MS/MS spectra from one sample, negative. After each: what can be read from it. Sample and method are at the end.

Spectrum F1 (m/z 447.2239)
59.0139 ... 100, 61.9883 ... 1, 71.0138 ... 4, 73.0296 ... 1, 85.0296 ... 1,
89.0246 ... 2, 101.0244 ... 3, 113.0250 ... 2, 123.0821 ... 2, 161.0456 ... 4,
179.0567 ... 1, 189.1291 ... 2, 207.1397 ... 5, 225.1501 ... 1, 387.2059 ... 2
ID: Ion formula C21H35O10-; adduct and structure open. CE 27.5.
Peaks: 59.0139 C2H3O2-; 71.0138 C3H3O2-; 207.1397 C13H19O2-

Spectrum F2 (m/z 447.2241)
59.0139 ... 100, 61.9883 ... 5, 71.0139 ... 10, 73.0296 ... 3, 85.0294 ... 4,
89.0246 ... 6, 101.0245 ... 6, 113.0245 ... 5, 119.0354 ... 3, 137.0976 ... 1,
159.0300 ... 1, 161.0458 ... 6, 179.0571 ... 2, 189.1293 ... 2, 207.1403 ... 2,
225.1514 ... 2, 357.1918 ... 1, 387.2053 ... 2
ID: Ion formula C21H35O10-; adduct and structure open. CE 27.5.
Peaks: 59.0139 C2H3O2-; 71.0139 C3H3O2-; 89.0246 C3H5O3-; 101.0245 C4H5O3-; 113.0245 C5H5O3-; 161.0458 C6H9O5-

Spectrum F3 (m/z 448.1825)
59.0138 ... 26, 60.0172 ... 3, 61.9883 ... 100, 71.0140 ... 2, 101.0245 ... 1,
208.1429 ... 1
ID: Formula only (level 4): ion C19H30NO11-; adduct uncertain. CE 27.5.
Peaks: 59.0138 C2H3O2-

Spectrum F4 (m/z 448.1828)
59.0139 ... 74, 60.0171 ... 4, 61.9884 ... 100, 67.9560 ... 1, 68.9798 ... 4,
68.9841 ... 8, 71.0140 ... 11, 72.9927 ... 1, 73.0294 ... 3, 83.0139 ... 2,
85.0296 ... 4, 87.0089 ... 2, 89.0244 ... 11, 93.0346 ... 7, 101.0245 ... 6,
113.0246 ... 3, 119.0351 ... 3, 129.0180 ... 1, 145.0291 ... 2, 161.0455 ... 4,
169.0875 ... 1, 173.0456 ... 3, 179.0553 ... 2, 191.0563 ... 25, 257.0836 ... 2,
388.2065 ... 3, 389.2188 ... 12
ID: Level 4: C19H30NO11-. CE 27.5.
Peaks: 59.0139 C2H3O2-; 71.0140 C3H3O2-; 85.0296 C4H5O2-; 89.0244 C3H5O3-; 93.0346 C6H5O-; 101.0245 C4H5O3-; 161.0455 C6H9O5-; 191.0563 C7H11O6-

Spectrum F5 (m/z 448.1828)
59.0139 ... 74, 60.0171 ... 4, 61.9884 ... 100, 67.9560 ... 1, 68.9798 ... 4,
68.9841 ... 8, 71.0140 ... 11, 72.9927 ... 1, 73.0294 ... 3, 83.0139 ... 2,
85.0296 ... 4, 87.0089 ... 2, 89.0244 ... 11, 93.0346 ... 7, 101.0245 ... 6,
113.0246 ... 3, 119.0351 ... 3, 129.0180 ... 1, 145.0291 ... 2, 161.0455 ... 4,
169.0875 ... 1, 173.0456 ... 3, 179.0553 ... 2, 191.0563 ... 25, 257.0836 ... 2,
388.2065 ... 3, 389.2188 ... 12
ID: Precursor ion composition C19H30NO11-; no structure assigned. CE 27.5.
Peaks: 59.0139 C2H3O2-; 71.0140 C3H3O2-; 85.0296 C4H5O2-; 89.0244 C3H5O3-; 93.0346 C6H5O-; 101.0245 C4H5O3-; 161.0455 C6H9O5-; 191.0563 C7H11O6-

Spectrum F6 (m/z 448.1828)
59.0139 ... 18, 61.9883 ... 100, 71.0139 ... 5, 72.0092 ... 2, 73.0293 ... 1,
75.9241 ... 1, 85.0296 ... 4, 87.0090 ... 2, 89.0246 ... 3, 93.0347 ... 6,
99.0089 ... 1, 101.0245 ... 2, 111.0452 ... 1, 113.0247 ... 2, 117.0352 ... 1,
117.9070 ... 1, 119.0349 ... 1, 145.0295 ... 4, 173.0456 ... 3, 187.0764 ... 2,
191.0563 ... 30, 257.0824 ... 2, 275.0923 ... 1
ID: Precursor ion composition C19H30NO11-; no structure assigned. CE 27.5.
Peaks: 59.0139 C2H3O2-; 71.0139 C3H3O2-; 85.0296 C4H5O2-; 93.0347 C6H5O-; 191.0563 C7H11O6-

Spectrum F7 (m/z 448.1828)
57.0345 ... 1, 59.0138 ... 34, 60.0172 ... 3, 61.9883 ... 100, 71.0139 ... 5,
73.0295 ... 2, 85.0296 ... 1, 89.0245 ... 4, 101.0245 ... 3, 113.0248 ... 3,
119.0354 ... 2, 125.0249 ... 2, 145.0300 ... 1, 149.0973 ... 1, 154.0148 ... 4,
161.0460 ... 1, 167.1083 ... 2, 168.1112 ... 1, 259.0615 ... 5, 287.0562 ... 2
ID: Level 4: C19H30NO11-. CE 27.5.
Peaks: 59.0138 C2H3O2-; 71.0139 C3H3O2-; 89.0245 C3H5O3-; 154.0148 C6H4NO4-

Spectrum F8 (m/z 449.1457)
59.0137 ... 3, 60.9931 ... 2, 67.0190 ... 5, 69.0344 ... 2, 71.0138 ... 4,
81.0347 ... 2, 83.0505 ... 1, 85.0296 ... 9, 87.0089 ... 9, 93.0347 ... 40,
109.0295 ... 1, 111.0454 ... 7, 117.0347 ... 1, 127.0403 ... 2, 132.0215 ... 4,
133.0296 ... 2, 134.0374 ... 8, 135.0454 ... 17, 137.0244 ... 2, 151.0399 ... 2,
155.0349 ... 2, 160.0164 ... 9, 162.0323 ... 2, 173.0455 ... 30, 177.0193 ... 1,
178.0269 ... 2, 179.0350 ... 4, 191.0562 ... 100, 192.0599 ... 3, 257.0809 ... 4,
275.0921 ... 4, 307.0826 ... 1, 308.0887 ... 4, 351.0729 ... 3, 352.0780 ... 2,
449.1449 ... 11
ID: Likely formula C22H26O10 ([M-H]-, ion C22H25O10-). Class: Organooxygen compounds. CE 27.5.
Peaks: 67.0190 C4H3O-; 85.0296 C4H5O2-; 87.0089 C3H3O3-; 93.0347 C6H5O-; 111.0454 C6H7O2-; 135.0454 C8H7O2-; 173.0455 C7H9O5-; 191.0562 C7H11O6-; 449.1449 C22H25O10- precursor

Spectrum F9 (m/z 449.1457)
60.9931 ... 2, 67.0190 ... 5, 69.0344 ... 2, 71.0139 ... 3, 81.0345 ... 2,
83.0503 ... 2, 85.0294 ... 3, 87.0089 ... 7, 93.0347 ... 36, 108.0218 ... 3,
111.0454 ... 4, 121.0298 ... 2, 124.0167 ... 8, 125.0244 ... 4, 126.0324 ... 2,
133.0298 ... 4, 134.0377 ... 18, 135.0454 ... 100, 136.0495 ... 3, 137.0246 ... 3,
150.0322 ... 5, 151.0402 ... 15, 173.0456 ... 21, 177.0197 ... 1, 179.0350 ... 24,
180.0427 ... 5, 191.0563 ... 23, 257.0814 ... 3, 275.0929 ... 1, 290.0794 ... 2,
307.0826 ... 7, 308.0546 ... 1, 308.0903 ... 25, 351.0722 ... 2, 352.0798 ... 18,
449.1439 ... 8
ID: Likely formula C22H26O10 ([M-H]-, ion C22H25O10-). CE 27.5.
Peaks: 67.0190 C4H3O-; 87.0089 C3H3O3-; 93.0347 C6H5O-; 111.0454 C6H7O2-; 133.0298 C8H5O2-; 134.0377 C8H6O2-•; 135.0454 C8H7O2-; 151.0402 C8H7O3-; 173.0456 C7H9O5-; 179.0350 C9H7O4-; 191.0563 C7H11O6-; 307.0826 C15H15O7-; 308.0903 C15H16O7-•; 352.0798 C16H16O9-•; 449.1439 C22H25O10- precursor

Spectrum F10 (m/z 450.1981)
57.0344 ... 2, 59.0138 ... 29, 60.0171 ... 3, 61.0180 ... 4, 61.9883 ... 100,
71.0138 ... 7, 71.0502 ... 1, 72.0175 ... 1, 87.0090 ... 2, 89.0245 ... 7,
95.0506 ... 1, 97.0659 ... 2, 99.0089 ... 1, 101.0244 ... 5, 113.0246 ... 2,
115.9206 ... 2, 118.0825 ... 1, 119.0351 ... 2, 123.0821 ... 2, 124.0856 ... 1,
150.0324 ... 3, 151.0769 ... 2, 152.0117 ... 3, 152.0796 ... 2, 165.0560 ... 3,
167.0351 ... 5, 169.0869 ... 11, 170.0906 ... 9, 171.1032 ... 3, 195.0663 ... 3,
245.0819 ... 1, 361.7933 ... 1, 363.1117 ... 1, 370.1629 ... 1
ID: Precursor ion composition C19H32NO11-; no structure assigned. CE 27.5.
Peaks: 59.0138 C2H3O2-; 71.0138 C3H3O2-; 89.0245 C3H5O3-; 101.0244 C4H5O3-; 167.0351 C8H7O4-; 169.0869 C9H13O3-

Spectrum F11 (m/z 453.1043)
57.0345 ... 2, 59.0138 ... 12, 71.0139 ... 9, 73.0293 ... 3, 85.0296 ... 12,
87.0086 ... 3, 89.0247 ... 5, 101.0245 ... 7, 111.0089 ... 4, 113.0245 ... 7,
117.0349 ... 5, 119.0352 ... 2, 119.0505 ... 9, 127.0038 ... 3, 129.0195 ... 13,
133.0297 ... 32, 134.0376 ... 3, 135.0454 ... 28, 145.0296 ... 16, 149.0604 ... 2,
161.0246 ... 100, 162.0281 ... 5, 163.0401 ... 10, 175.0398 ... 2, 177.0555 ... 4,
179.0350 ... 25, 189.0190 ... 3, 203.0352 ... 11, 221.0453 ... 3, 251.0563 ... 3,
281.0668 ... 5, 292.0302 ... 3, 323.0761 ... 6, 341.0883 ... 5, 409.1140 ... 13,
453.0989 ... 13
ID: Likely formula C20H22O12 ([M-H]-, ion C20H21O12-). CE 27.5.
Peaks: 59.0138 C2H3O2-; 71.0139 C3H3O2-; 85.0296 C4H5O2-; 89.0247 C3H5O3-; 101.0245 C4H5O3-; 113.0245 C5H5O3-; 117.0349 C8H5O-; 119.0505 C8H7O-; 129.0195 C5H5O4-; 133.0297 C8H5O2-; 135.0454 C8H7O2-; 145.0296 C9H5O2-; 161.0246 C9H5O3-; 163.0401 C9H7O3-; 177.0555 C10H9O3-; 179.0350 C9H7O4-; 203.0352 C11H7O4-; 281.0668 C13H13O7-; 341.0883 C15H17O9-; 409.1140 C19H21O10- (loss of CO2)

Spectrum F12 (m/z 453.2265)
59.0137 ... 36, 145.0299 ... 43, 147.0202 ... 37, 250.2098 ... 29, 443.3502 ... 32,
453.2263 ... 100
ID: Unknown. CE 27.5.

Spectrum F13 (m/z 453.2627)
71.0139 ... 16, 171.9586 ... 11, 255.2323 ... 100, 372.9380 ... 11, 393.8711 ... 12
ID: Unknown. CE 27.5.

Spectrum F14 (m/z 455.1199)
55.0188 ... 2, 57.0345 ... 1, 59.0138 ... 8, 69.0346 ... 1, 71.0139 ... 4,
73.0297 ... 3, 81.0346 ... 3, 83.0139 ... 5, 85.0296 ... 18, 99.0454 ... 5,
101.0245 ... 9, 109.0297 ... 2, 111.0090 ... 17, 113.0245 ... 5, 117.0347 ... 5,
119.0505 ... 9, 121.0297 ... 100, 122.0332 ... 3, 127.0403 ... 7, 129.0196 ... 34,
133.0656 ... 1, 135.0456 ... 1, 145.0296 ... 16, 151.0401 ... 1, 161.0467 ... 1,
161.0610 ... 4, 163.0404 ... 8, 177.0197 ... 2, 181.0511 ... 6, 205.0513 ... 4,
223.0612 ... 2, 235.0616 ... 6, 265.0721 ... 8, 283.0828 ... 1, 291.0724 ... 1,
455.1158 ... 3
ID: Ion formula C20H23O12-; adduct and structure open. CE 27.5.
Peaks: 59.0138 C2H3O2-; 71.0139 C3H3O2-; 83.0139 C4H3O2-; 85.0296 C4H5O2-; 99.0454 C5H7O2-; 101.0245 C4H5O3-; 111.0090 C5H3O3-; 113.0245 C5H5O3-; 117.0347 C8H5O-; 119.0505 C8H7O-; 121.0297 C7H5O2-; 127.0403 C6H7O3-; 129.0196 C5H5O4-; 145.0296 C9H5O2-; 161.0610 C10H9O2-; 163.0404 C9H7O3-; 181.0511 C9H9O4-; 235.0616 C12H11O5-; 265.0721 C13H13O6-; 455.1158 C20H23O12- precursor

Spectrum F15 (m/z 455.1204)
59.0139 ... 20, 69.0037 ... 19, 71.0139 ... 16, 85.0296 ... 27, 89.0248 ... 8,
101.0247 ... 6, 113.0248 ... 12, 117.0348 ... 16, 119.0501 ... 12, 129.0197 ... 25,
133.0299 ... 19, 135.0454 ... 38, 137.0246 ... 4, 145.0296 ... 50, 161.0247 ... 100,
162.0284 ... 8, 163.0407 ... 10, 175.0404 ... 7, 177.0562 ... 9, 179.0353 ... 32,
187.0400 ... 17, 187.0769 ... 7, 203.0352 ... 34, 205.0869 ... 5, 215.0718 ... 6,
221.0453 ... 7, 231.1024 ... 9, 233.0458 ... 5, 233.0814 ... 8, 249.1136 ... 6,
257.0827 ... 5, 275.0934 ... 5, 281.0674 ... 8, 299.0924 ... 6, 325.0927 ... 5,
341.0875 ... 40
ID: Likely formula C20H24O12 ([M-H]-, ion C20H23O12-). CE 27.5.
Peaks: 59.0139 C2H3O2-; 71.0139 C3H3O2-; 85.0296 C4H5O2-; 89.0248 C3H5O3-; 101.0247 C4H5O3-; 113.0248 C5H5O3-; 117.0348 C8H5O-; 119.0501 C8H7O-; 129.0197 C5H5O4-; 133.0299 C8H5O2-; 135.0454 C8H7O2-; 137.0246 C7H5O3-; 145.0296 C9H5O2-; 161.0247 C9H5O3-; 163.0407 C9H7O3-; 175.0404 C10H7O3-; 177.0562 C10H9O3-; 179.0353 C9H7O4-; 187.0400 C11H7O3-; 187.0769 C12H11O2-; 203.0352 C11H7O4-; 205.0869 C12H13O3-; 215.0718 C13H11O3-; 221.0453 C11H9O5-; 231.1024 C14H15O3-; 233.0458 C12H9O5-; 249.1136 C14H17O4-; 257.0827 C15H13O4-; 275.0934 C15H15O5-; 281.0674 C13H13O7-; 299.0924 C17H15O5-; 325.0927 C15H17O8-

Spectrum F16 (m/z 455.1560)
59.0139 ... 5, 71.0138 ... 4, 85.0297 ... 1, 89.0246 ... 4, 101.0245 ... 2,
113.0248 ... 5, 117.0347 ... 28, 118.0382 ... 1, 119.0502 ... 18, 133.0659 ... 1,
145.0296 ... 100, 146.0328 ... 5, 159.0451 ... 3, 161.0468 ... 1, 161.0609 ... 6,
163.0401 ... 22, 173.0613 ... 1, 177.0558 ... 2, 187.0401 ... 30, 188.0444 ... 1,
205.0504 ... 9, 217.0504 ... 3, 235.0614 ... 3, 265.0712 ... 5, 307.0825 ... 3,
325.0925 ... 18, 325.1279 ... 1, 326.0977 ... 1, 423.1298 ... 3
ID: Likely formula C21H28O11 ([M-H]-, ion C21H27O11-). CE 27.5.
Peaks: 59.0139 C2H3O2-; 113.0248 C5H5O3-; 117.0347 C8H5O-; 119.0502 C8H7O-; 145.0296 C9H5O2-; 161.0609 C10H9O2-; 163.0401 C9H7O3-; 187.0401 C11H7O3-; 205.0504 C11H9O4-

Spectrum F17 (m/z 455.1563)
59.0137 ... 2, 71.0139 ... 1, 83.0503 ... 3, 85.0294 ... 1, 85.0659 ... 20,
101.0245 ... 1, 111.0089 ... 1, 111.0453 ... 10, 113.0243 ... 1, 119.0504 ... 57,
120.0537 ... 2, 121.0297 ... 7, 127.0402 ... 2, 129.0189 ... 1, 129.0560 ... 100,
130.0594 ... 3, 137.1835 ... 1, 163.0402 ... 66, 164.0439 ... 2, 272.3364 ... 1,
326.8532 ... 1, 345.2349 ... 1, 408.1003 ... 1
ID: Best formula C21H28O11 as [M-H]-; not identified further. CE 27.5.
Peaks: 85.0659 C5H9O-; 111.0453 C6H7O2-; 119.0504 C8H7O-; 121.0297 C7H5O2-; 129.0560 C6H9O3-; 163.0402 C9H7O3-

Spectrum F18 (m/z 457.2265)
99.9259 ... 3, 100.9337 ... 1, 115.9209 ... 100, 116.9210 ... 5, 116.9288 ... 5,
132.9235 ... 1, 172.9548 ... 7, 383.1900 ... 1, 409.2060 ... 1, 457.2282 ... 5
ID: Not annotated. CE 27.5.

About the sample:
Source given for the study: Lygodium japonicum
Mass spectrometer: Q Exactive
Study: Reference metabolome of Lygodium japonicum, several tissues, redundant spectra removed
